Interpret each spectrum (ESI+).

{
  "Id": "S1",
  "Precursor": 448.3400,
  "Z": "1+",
  "msms": [[100.075, 0.043, "C5H10NO+"], [128.070, 0.200, "C6H10NO2+"], [129.075, 0.027], [161.134, 0.043], [162.132, 0.020], [255.210, 0.036], [271.205, 0.030], [273.217, 0.037], [428.316, 0.599], [429.318, 0.261], [430.331, 1.000, "C27H44NO3+ (loss of H2O)"], [431.285, 0.023], [431.334, 0.275], [432.334, 0.032]]
}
Composition C27H46NO4+; not identified further. Class: Steroids and steroid derivatives. RT = 221 s

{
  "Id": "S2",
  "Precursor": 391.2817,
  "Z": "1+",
  "msms": [[105.072, 0.119], [107.086, 0.128, "C8H11+"], [119.084, 0.118], [121.101, 0.137, "C9H13+"], [133.102, 0.100], [145.101, 0.106, "C11H13+"], [147.118, 0.223], [159.114, 0.164], [187.147, 0.124, "C14H19+"], [199.147, 0.223, "C15H19+"], [201.163, 0.283, "C15H21+"], [213.166, 0.146], [215.178, 1.000, "C16H23+"], [216.179, 0.156], [309.257, 0.216, "C23H33+ (loss of CH6O4)"], [327.267, 0.370, "C23H35O+ (loss of CH2O2 + H2O)"], [337.252, 0.120, "C24H33O+ (loss of 3 H2O)"], [355.263, 0.258, "C24H35O2+ (loss of 2 H2O)"]]
}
Neutral formula C24H38O4 ([M+H]+); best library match 12-Ketolithocholic acid, SMILES CC(CCC(=O)O)C1CCC2C3CCC4CC(O)CCC4(C)C3CC(=O)C12C. Belongs to Steroids and steroid derivatives. RT = 337 s

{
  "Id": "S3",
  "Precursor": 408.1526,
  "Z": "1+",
  "msms": [[205.078, 0.049], [206.076, 0.051, "C6H12N3O5+"], [221.068, 0.026], [234.082, 0.022], [235.087, 0.034], [263.082, 1.000, "C16H11N2O2+"], [264.085, 0.236], [281.042, 0.032], [281.092, 0.216, "C16H13N2O3+"], [282.084, 0.031], [291.082, 0.056], [309.085, 0.138, "C17H13N2O4+ (loss of C5H9NO)"], [310.079, 0.030], [337.203, 0.031], [339.223, 0.105], [357.229, 0.022], [362.142, 0.024], [408.154, 0.021, "C22H22N3O5+ (precursor)"]]
}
Likely formula C22H21N3O5 ([M+H]+, ion C22H22N3O5+). RT = 307 s.
Chance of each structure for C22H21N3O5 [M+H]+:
0.23 CC(C)C(NC(=O)c1cc2c([nH]c3ccccc32)c(-c2ccc(CO)o2)n1)C(=O)O (in silico)
0.77 other

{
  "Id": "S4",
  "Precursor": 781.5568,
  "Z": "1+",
  "msms": [[145.102, 0.041], [215.180, 0.051], [309.257, 0.653, "C23H33+"], [310.262, 0.166], [319.240, 0.073, "C24H31+"], [327.268, 0.048, "C23H35O+"], [337.253, 0.309, "C24H33O+"], [338.241, 0.045], [355.216, 0.042], [355.264, 1.000, "C24H35O2+"], [356.267, 0.223], [357.271, 0.047], [373.273, 0.995, "C24H37O3+"], [374.276, 0.277], [391.286, 0.292], [392.288, 0.096], [437.195, 0.236], [438.199, 0.058]]
}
Composition C48H77O8+; not identified further. Class: Steroids and steroid derivatives. RT = 371 s

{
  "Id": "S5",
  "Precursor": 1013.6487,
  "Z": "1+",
  "msms": [[104.106, 0.282, "C5H14NO+"], [184.073, 0.032], [459.247, 0.347], [460.252, 0.087], [496.340, 0.076], [510.355, 0.035], [518.321, 1.000], [519.324, 0.244], [520.328, 0.053], [1011.148, 0.023], [1013.652, 0.112, "C48H100N2NaO14P2+ (precursor)"]]
}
Composition C48H100N2NaO14P2+; not identified further. Class: Glycerophospholipids. RT = 438 s

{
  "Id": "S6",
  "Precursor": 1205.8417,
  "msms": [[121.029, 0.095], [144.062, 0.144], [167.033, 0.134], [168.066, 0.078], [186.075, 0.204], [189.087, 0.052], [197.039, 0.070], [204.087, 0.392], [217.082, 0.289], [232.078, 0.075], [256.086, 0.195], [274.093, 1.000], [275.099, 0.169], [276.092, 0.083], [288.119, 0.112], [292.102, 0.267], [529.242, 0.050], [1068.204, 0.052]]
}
No confident match or formula. RT = 238 s

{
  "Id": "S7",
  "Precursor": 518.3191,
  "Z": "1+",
  "msms": [[86.096, 0.033], [104.106, 0.125, "C5H14NO+"], [125.000, 0.050], [146.981, 0.442, "C2H5NaO4P+"], [184.073, 1.000], [185.076, 0.049], [240.101, 0.029], [257.248, 0.036], [313.273, 0.471, "C19H37O3+"], [314.275, 0.090], [337.275, 0.024], [459.247, 0.195, "C21H41NaO7P+ (loss of C3H9N)"], [460.251, 0.042], [502.330, 0.026], [518.319, 0.062, "C24H50NNaO7P+ (precursor)"]]
}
Composition C24H50NNaO7P+; not identified further. Class: Glycerophospholipids. RT = 426 s

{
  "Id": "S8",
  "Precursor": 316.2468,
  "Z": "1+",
  "msms": [[84.084, 0.030], [85.028, 1.000, "C4H5O2+"], [86.034, 0.044], [103.039, 0.024], [109.100, 0.034], [115.054, 0.023], [123.084, 0.031], [129.079, 0.036], [137.131, 0.034], [144.102, 0.282, "C7H14NO2+"], [145.104, 0.058], [155.141, 0.083], [173.159, 0.027], [214.050, 0.036], [257.174, 0.147, "C14H25O4+ (loss of C3H9N)"], [258.175, 0.035], [302.050, 0.038], [316.249, 0.183, "C17H34NO4+ (precursor)"]]
}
[M+H]+ of CAR 10:0, C17H33NO4 (rule-based lipid annotation). Branching and the place of the chain on the backbone are not determined. RT = 264 s

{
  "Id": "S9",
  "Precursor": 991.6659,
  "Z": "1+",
  "msms": [[104.107, 0.090, "C5H14NO+"], [184.073, 0.209, "C5H15NO4P+"], [478.328, 0.054], [496.339, 1.000], [497.343, 0.246], [498.345, 0.040], [991.671, 0.122, "C48H101N2O14P2+ (precursor)"]]
}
Composition C48H101N2O14P2+; not identified further. Class: Glycerophospholipids. RT = 438 s

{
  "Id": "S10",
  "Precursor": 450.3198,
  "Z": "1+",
  "msms": [[135.116, 0.219, "C10H15+"], [147.117, 0.220, "C11H15+"], [149.133, 0.239, "C11H17+"], [158.081, 0.340, "C7H12NO3+"], [159.118, 0.209], [161.131, 0.265, "C12H17+"], [175.148, 0.372, "C13H19+"], [177.126, 0.254, "C12H17O+"], [189.164, 0.268, "C14H21+"], [201.164, 0.709, "C15H21+"], [213.164, 0.312, "C16H21+"], [215.179, 0.486, "C16H23+"], [321.256, 0.522, "C24H33+"], [322.264, 0.164, "C24H34+•"], [339.268, 0.899, "C24H35O+"], [340.272, 0.209], [414.299, 1.000, "C26H40NO3+ (loss of 2 H2O)"], [415.306, 0.188, "C26H41NO3+•"]]
}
Glycoursodeoxycholic acid, CC(CCC(=O)NCC(=O)O)C1CCC2C3C(O)CC4CC(O)CCC4(C)C3CCC12C or a close isomer (C26H43NO5, [M+H]+). Class: Steroids and steroid derivatives. RT = 324 s.
Chance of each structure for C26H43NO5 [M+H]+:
0.46 Glycoursodeoxycholic acid, CC(CCC(=O)NCC(=O)O)C1CCC2C3C(O)CC4CC(O)CCC4(C)C3CCC12C
0.03 glycodeoxycholic acid, CC(CCC(=O)NCC(=O)O)C1CCC2C3CCC4CC(O)CCC4(C)C3CC(O)C12C
0.51 other

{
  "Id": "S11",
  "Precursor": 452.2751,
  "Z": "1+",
  "msms": [[95.085, 0.068, "C7H11+"], [97.064, 0.043, "C6H9O+"], [98.984, 0.069, "H4O4P+"], [107.089, 0.068], [121.097, 0.053], [135.115, 0.061], [137.057, 0.048], [155.009, 0.097, "C3H8O5P+"], [163.148, 0.052, "C12H19+"], [173.135, 0.038], [198.049, 0.039], [211.145, 0.044, "C9H24O3P+"], [216.056, 0.040], [237.218, 0.063], [280.264, 0.233, "C18H34NO+"], [289.219, 0.039], [311.258, 1.000, "C19H35O3+"], [312.264, 0.157]]
}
Lipid: LPE 16:1 (C21H42NO7P, [M+H]+). RT = 377 s

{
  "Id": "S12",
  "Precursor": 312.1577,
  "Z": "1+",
  "msms": [[103.054, 0.054, "C8H7+"], [115.054, 0.042, "C9H7+"], [131.047, 0.085], [135.044, 0.037], [138.092, 0.030], [141.069, 0.808, "C11H9+"], [142.072, 0.094], [159.043, 0.035], [161.064, 0.032], [169.064, 1.000, "C12H9O+"], [170.070, 0.078], [184.071, 0.039], [197.060, 0.258, "C13H9O2+"], [198.062, 0.049], [199.076, 0.194], [200.080, 0.037], [227.071, 0.364], [228.071, 0.046]]
}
Composition C19H22NO3+; not identified further. Class: Benzodioxoles. RT = 410 s

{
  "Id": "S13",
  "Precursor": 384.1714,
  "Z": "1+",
  "msms": [[158.119, 0.042], [210.036, 0.188, "C13H8NS+ from *C1=Nc2ccccc2Sc2ccccc21"], [211.043, 0.031], [221.106, 0.445, "C15H13N2+"], [222.110, 0.041], [247.124, 0.065], [248.126, 0.034], [253.079, 1.000, "C15H13N2S+"], [254.084, 0.133], [255.074, 0.038], [279.096, 0.232], [280.097, 0.056], [281.089, 0.020], [384.175, 0.088, "C21H26N3O2S+ (precursor)"]]
}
[M+H]+, C21H25N3O2S, OCCOCCN1CCN(C2=Nc3ccccc3Sc3ccccc32)CC1, Quetiapine [level 2]. (Organoheterocyclic compounds / Benzothiazepines). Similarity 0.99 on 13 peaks. RT = 176 s

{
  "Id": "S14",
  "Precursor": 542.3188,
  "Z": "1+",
  "msms": [[86.096, 0.024], [104.106, 0.332, "C5H14NO+"], [146.981, 0.236, "C2H5NaO4P+"], [184.073, 0.119], [337.206, 0.030], [337.274, 0.156, "C21H37O3+"], [338.277, 0.039], [439.220, 0.030], [473.198, 0.033], [483.248, 1.000, "C23H41NaO7P+ (loss of C3H9N)"], [484.251, 0.252], [485.255, 0.045], [502.331, 0.044], [542.322, 0.103, "C26H50NNaO7P+ (precursor)"]]
}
Likely formula C26H50NO7P ([M+Na]+, ion C26H50NNaO7P+). Class: Glycerophospholipids. RT = 415 s

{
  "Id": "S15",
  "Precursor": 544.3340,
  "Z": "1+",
  "msms": [[86.096, 0.040, "C5H12N+"], [104.107, 0.318, "C5H14NO+"], [105.110, 0.026], [146.981, 0.252, "C2H5NaO4P+"], [184.074, 0.165], [216.977, 0.030], [240.100, 0.033], [339.227, 0.024], [339.288, 0.207, "C21H39O3+"], [340.292, 0.043], [441.240, 0.034], [475.211, 0.038], [485.264, 1.000, "C23H43NaO7P+ (loss of C3H9N)"], [486.266, 0.291], [487.270, 0.047], [504.341, 0.039], [505.346, 0.031], [544.338, 0.102, "C26H52NNaO7P+ (precursor)"]]
}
C26H52NO7P, [M+Na]+: LPC 18:1 or an isomer (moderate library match). The chain is known only by its carbons and double bonds. Compound class: lysophosphatidylcholine. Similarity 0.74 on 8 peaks. RT = 461 s

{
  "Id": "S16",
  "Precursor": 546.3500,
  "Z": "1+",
  "msms": [[110.070, 0.271], [156.077, 1.000, "C6H10N3O2+ from *NC(Cc1c[nH]cn1)C(=O)O"], [157.080, 0.072], [207.058, 0.036], [255.177, 0.034], [319.237, 0.077], [337.252, 0.097, "C24H33O+"], [338.252, 0.062], [446.324, 0.054], [447.327, 0.040], [492.324, 0.366], [493.328, 0.136], [510.332, 0.532, "C30H44N3O4+ (loss of 2 H2O)"], [511.341, 0.164, "C30H45N3O4+•"], [512.340, 0.046], [528.344, 0.285, "C30H46N3O5+ (loss of H2O)"], [529.341, 0.145], [546.355, 0.697, "C30H48N3O6+ (precursor)"]]
}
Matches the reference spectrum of His-CA. Formula C30H47N3O6, ion [M+H]+, structure CC(CCC(=O)NC(Cc1c[nH]cn1)C(=O)O)C1CCC2C3C(O)CC4CC(O)CCC4(C)C3CC(O)C12C. RT = 209 s

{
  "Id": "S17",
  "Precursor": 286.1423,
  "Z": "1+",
  "msms": [[112.075, 0.021, "C6H10NO+ from *C(=O)N1CCCCC1"], [115.054, 0.239, "C9H7+"], [116.057, 0.022], [135.043, 0.244, "C8H7O2+"], [136.047, 0.031], [143.049, 0.240, "C10H7O+"], [144.052, 0.026], [151.098, 0.034], [159.044, 0.057, "C10H7O2+"], [171.044, 0.245, "C11H7O2+"], [172.047, 0.029], [173.059, 0.086, "C11H9O2+ from *C=CC=Cc1ccc2c(c1)OCO2"], [201.054, 1.000, "C12H9O3+ from *C(=O)C=CC=Cc1ccc2c(c1)OCO2"], [202.058, 0.149], [286.144, 0.073, "C17H20NO3+ (precursor)"]]
}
C17H19NO3, seen as [M+H]+. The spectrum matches Piperine, O=C(C=CC=Cc1ccc2c(c1)OCO2)N1CCCCC1 (MSI level 2). Belongs to Alkaloids and derivatives. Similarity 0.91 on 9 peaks. RT = 352 s

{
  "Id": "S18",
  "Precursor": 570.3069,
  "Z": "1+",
  "msms": [[95.080, 0.098], [161.137, 0.101], [165.087, 0.075], [178.123, 0.077, "C11H16NO+"], [181.086, 0.088, "C10H13O3+"], [255.214, 0.148, "C16H31S+"], [273.223, 0.552, "C16H33OS+"], [383.294, 0.335, "C26H39O2+"], [412.319, 0.290, "C27H42NO2+"], [413.325, 0.075], [430.331, 1.000, "C27H44NO3+"], [431.334, 0.408], [472.340, 0.129, "C29H46NO4+ (loss of H2O4S)"], [473.352, 0.124], [490.351, 0.749, "C29H48NO5+ (loss of SO3)"], [491.355, 0.179], [510.291, 0.089], [511.295, 0.084]]
}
Likely formula C29H47NO8S ([M+H]+, ion C29H48NO8S+). Class: Steroids and steroid derivatives. RT = 260 s

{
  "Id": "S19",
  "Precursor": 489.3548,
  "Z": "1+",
  "msms": [[119.086, 0.156, "C9H11+"], [145.099, 0.288], [147.115, 0.135], [159.118, 0.164], [161.132, 0.248, "C12H17+"], [175.147, 0.207, "C13H19+"], [177.163, 0.260, "C13H21+"], [187.146, 0.421], [189.162, 0.693, "C14H21+"], [191.176, 0.134], [201.163, 0.578, "C15H21+"], [202.172, 0.145, "C15H22+•"], [203.177, 0.255], [205.158, 1.000, "C14H21O+"], [207.172, 0.178], [219.174, 0.364, "C15H23O+"], [220.175, 0.141], [407.332, 0.392]]
}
euscaphic acid, CC1CCC2(C(=O)O)CCC3(C)C(=CCC4C5(C)CC(O)C(O)C(C)(C)C5CCC43C)C2C1(C)O or a close isomer (C30H48O5, [M+H]+). Class: Prenol lipids. RT = 343 s.
Chance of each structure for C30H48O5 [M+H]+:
0.32 euscaphic acid, CC1CCC2(C(=O)O)CCC3(C)C(=CCC4C5(C)CC(O)C(O)C(C)(C)C5CCC43C)C2C1(C)O
0.07 arjunic acid, CC1(C)CCC2(C(=O)O)CCC3(C)C(=CCC4C5(C)CC(O)C(O)C(C)(C)C5CCC43C)C2C1O
0.04 CC(C(=O)O)C1(O)CCC2C3=CCC4C5(C)CC(O)C(O)C(C)(C)C5CCC4(C)C3(C)CCC21C
0.04 CC1(C)CCC2(C(=O)O)CCC3(C)C(=CCC4C5(C)CC(O)C(O)C(C)(C)C5CCC43C)C2(O)C1
0.53 other

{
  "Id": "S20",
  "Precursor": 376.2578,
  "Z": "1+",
  "msms": [[107.086, 0.031, "C8H11+"], [147.114, 0.028], [201.164, 0.030, "C15H21+"], [208.144, 0.075, "C11H18N3O+"], [209.128, 0.320, "C11H17N2O2+"], [210.129, 0.035], [218.129, 0.133, "C12H16N3O+"], [219.112, 0.055, "C12H15N2O2+"], [274.195, 0.028], [275.174, 0.153, "C16H23N2O2+"], [276.178, 0.038], [292.201, 0.383, "C16H26N3O2+ (loss of C5H8O)"], [293.186, 0.184, "C16H25N2O3+ (loss of C5H9N)"], [294.184, 0.037, "C20H24NO+ (loss of CH10N2O2)"], [302.186, 0.378, "C17H24N3O2+ (loss of C4H10O)"], [303.190, 0.091], [357.279, 0.036], [376.259, 1.000, "C21H34N3O3+ (precursor)"]]
}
Composition C21H34N3O3+; not identified further. Class: Benzene and substituted derivatives. RT = 357 s

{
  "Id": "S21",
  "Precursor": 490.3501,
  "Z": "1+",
  "msms": [[121.065, 0.061, "C8H9O+"], [147.116, 0.064, "C11H15+"], [161.095, 0.064, "C11H13O+"], [161.132, 0.092, "C12H17+"], [178.123, 0.055], [255.211, 0.382, "C19H27+"], [256.214, 0.079], [273.220, 0.536, "C19H29O+"], [274.225, 0.104], [383.293, 0.283, "C26H39O2+"], [384.298, 0.077], [412.320, 0.333, "C27H42NO2+ (loss of C2H6O3)"], [413.323, 0.109], [430.331, 1.000, "C27H44NO3+ (loss of C2H4O2)"], [431.334, 0.297], [472.341, 0.163, "C29H46NO4+ (loss of H2O)"], [473.345, 0.055], [490.352, 0.426, "C29H48NO5+ (precursor)"]]
}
Likely formula C29H47NO5 ([M+H]+, ion C29H48NO5+). Class: Steroids and steroid derivatives. RT = 285 s.
Chance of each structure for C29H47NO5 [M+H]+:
0.15 CC(=O)OC1CC(CO)CNC12OC1CC3C4CCC5CC(O)CCC5(C)C4CCC3(C)C1C2C (in silico)
0.03 CC(=O)OC1CCC2(C)C(CCC3C2CCC2(C)C3CC3OC4(NCC(CO)CC4O)C(C)C32)C1 (in silico)
0.82 other

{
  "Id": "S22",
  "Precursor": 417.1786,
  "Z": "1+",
  "msms": [[107.049, 0.558, "C7H7O+"], [108.052, 0.043], [130.065, 0.255, "C9H8N+"], [131.066, 0.024], [144.080, 0.055, "C10H10N+"], [146.060, 0.173, "C9H8NO+"], [170.059, 0.022], [188.070, 1.000, "C11H10NO2+"], [189.073, 0.126], [200.069, 0.038], [205.094, 0.023], [234.091, 0.208, "C16H12NO+"], [235.096, 0.023], [248.107, 0.030], [294.112, 0.299, "C18H16NO3+"], [295.117, 0.051]]
}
Likely formula C25H24N2O4 ([M+H]+, ion C25H25N2O4+). RT = 171 s

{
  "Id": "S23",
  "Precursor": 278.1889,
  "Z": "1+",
  "msms": [[91.054, 0.207, "C7H7+"], [105.070, 0.374, "C8H9+"], [117.069, 0.460, "C9H9+"], [129.069, 0.156, "C10H9+"], [155.085, 0.253, "C12H11+"], [178.077, 0.276, "C14H10+•"], [179.085, 0.361, "C14H11+ (loss of C6H13N)"], [191.085, 1.000, "C15H11+ (loss of C5H13N)"], [192.091, 0.261], [193.100, 0.176, "C15H13+ (loss of C5H11N)"], [203.086, 0.325], [204.092, 0.340, "C16H12+•"], [205.101, 0.579, "C16H13+ (loss of C4H11N)"], [217.100, 0.131], [218.109, 0.681, "C17H14+•"], [233.132, 0.577, "C18H17+ (loss of C2H7N)"], [234.136, 0.129], [278.190, 0.202, "C20H24N+ (precursor)"]]
}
Composition C20H24N+; not identified further. Class: Dibenzocycloheptenes. RT = 244 s

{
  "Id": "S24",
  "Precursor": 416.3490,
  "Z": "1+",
  "msms": [[105.070, 0.012], [121.102, 0.012], [124.113, 0.023, "C8H14N+"], [126.129, 0.019], [145.100, 0.020, "C11H13+"], [147.117, 0.050, "C11H15+"], [159.116, 0.019, "C12H15+"], [161.131, 0.203, "C12H17+"], [162.139, 0.026], [163.112, 0.015], [173.134, 0.014], [255.210, 0.180, "C19H27+"], [256.212, 0.024], [273.221, 0.211, "C19H29O+"], [274.224, 0.052], [398.339, 0.184, "C27H44NO+ (loss of H2O)"], [399.347, 0.033], [416.352, 1.000, "C27H46NO2+ (precursor)"]]
}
C27H45NO2, [M+H]+: Tomatidine or an isomer (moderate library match). CC1CCC2(NC1)OC1CC3C4CCC5CC(O)CCC5(C)C4CCC3(C)C1C2C. Class: Steroids and steroid derivatives. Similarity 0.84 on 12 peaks. RT = 289 s

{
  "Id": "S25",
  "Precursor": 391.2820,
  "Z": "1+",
  "msms": [[133.100, 0.114, "C10H13+"], [145.101, 0.577, "C11H13+"], [147.117, 0.210, "C11H15+"], [149.132, 0.213, "C11H17+"], [159.117, 0.158, "C12H15+"], [161.132, 0.113, "C12H17+"], [185.132, 0.118, "C14H17+"], [187.148, 0.113, "C14H19+"], [199.148, 0.320, "C15H19+"], [201.164, 0.232, "C15H21+"], [213.164, 0.244, "C16H21+"], [215.179, 0.269, "C16H23+"], [227.179, 0.152, "C17H23+"], [309.257, 1.000, "C23H33+ (loss of CH6O4)"], [310.261, 0.203], [337.251, 0.214, "C24H33O+ (loss of 3 H2O)"], [355.263, 0.438, "C24H35O2+ (loss of 2 H2O)"], [356.266, 0.108]]
}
Neutral formula C24H38O4 ([M+H]+); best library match 12-Ketolithocholic acid, SMILES CC(CCC(=O)O)C1CCC2C3CCC4CC(O)CCC4(C)C3CC(=O)C12C. Class: Lipids and lipid-like molecules / Steroids and steroid derivatives. RT = 369 s

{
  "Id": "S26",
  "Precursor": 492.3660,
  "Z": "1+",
  "msms": [[128.070, 0.167, "C6H10NO2+"], [129.077, 0.026], [140.109, 0.026], [156.102, 0.027], [161.134, 0.029], [199.146, 0.023], [255.206, 0.022], [299.233, 0.027], [317.244, 0.020], [474.255, 0.021], [474.358, 1.000, "C29H48NO4+ (loss of H2O)"], [475.360, 0.280], [476.361, 0.051]]
}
Likely formula C29H49NO5 ([M+H]+, ion C29H50NO5+). Class: Steroids and steroid derivatives. RT = 181 s

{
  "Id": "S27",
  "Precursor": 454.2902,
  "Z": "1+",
  "msms": [[109.101, 0.021], [155.009, 0.042, "C3H8O5P+"], [239.236, 0.034], [282.279, 0.187, "C18H36NO+"], [283.283, 0.037], [313.273, 1.000, "C19H37O3+"], [314.277, 0.187], [315.280, 0.024]]
}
Lipid: LPE 16:0 (C21H44NO7P, [M+H]+). RT = 424 s

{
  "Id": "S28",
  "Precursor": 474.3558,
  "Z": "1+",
  "msms": [[145.102, 0.051], [149.095, 0.151, "C10H13O+"], [159.118, 0.063], [161.133, 0.382, "C12H17+"], [162.130, 0.085], [163.111, 0.108, "C11H15O+"], [255.211, 0.301, "C19H27+"], [256.214, 0.083], [273.221, 1.000, "C19H29O+"], [274.226, 0.179], [385.310, 0.226, "C26H41O2+ (loss of C3H7NO2)"], [386.313, 0.077], [396.327, 0.166, "C27H42NO+ (loss of C2H6O3)"], [397.321, 0.066], [414.336, 0.917, "C27H44NO2+ (loss of C2H4O2)"], [415.341, 0.230], [456.347, 0.140, "C29H46NO3+ (loss of H2O)"], [474.358, 0.219, "C29H48NO4+ (precursor)"]]
}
Composition C29H48NO4+; not identified further. Class: Steroids and steroid derivatives. RT = 286 s

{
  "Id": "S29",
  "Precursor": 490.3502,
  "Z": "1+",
  "msms": [[135.080, 0.302, "C9H11O+"], [147.081, 0.164, "C10H11O+"], [147.116, 0.060, "C11H15+"], [149.097, 0.140, "C10H13O+"], [159.117, 0.058, "C12H15+"], [161.132, 0.360, "C12H17+"], [162.135, 0.065], [163.114, 0.036], [255.210, 0.337, "C19H27+"], [256.214, 0.082], [273.221, 1.000, "C19H29O+"], [274.222, 0.212], [383.294, 0.087, "C26H39O2+"], [395.293, 0.078, "C27H39O2+ (loss of C2H9NO3)"], [412.321, 0.299, "C27H42NO2+ (loss of C2H6O3)"], [413.322, 0.089], [443.315, 0.183, "C28H43O4+ (loss of CH5NO)"], [444.315, 0.053]]
}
Likely formula C29H47NO5 ([M+H]+, ion C29H48NO5+). Class: Steroids and steroid derivatives. RT = 232 s.
Chance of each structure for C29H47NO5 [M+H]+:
0.10 CC(=O)OC1CC(CO)CNC12OC1CC3C4CCC5CC(O)CCC5(C)C4CCC3(C)C1C2C (in silico)
0.90 other

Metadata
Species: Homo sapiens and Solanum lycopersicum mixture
Mass spectrometer: maXis
This injection: serum percent: 75; material: mixture of human serum (NIST SRM 1950), human fecal extracts and tomato seedling extract; extract: 70/30 methanol/water, SPE Oasis HLB
Study: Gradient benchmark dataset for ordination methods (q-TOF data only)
